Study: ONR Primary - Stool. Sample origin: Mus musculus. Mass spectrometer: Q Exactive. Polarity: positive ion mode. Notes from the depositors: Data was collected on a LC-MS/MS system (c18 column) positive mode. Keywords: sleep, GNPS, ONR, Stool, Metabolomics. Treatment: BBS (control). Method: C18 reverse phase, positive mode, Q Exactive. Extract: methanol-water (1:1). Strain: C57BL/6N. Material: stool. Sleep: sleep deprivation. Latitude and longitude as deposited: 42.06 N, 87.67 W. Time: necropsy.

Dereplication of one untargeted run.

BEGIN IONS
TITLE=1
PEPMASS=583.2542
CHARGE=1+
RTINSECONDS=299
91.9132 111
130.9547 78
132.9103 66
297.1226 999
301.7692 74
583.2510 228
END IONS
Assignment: Ion formula C33H35N4O6+; adduct and structure open.
Peaks: m/z 583.2510 C33H35N4O6+ precursor; m/z 297.1226 C17H17N2O3+

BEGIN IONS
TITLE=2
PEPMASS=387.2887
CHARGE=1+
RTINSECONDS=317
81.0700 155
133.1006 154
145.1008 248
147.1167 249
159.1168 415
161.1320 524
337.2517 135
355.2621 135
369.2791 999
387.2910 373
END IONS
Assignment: Ion formula C25H39O3+; adduct and structure open. Likely class: Steroids and steroid derivatives.
Peaks: m/z 387.2910 C25H39O3+ precursor; m/z 369.2791 C25H37O2+ (H2O lost); m/z 355.2621 C24H35O2+ (CH4O lost); m/z 337.2517 C24H33O+ (CH6O2 lost); m/z 161.1320 C12H17+; m/z 159.1168 C12H15+; m/z 147.1167 C11H15+; m/z 145.1008 C11H13+; m/z 133.1006 C10H13+; m/z 81.0700 C6H9+

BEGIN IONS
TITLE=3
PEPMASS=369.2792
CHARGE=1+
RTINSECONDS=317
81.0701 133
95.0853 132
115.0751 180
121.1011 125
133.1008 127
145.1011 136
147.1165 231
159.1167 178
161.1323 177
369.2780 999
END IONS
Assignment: Ion formula C25H37O2+; adduct and structure open.
Peaks: m/z 369.2780 C25H37O2+ precursor; m/z 161.1323 C12H17+; m/z 159.1167 C12H15+; m/z 147.1165 C11H15+; m/z 145.1011 C11H13+; m/z 133.1008 C10H13+; m/z 121.1011 C9H13+; m/z 115.0751 C6H11O2+; m/z 95.0853 C7H11+; m/z 81.0701 C6H9+

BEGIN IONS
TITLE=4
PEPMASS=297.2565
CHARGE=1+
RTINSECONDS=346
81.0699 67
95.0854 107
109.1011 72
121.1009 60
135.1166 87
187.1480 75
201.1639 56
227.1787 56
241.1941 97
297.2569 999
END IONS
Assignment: Ion formula C22H33+; adduct and structure open.
Peaks: m/z 297.2569 C22H33+ precursor; m/z 241.1941 C18H25+ (C4H8 lost); m/z 227.1787 C17H23+ (C5H10 lost); m/z 201.1639 C15H21+ (C7H12 lost); m/z 187.1480 C14H19+; m/z 135.1166 C10H15+; m/z 121.1009 C9H13+; m/z 109.1011 C8H13+; m/z 95.0854 C7H11+; m/z 81.0699 C6H9+

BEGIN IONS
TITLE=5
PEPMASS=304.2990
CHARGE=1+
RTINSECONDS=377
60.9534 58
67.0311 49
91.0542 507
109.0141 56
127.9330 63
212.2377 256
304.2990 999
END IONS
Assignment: Ion formula C21H38N+; adduct and structure open.
Peaks: m/z 304.2990 C21H38N+ precursor; m/z 212.2377 C14H30N+ (C7H8 lost); m/z 91.0542 C7H7+
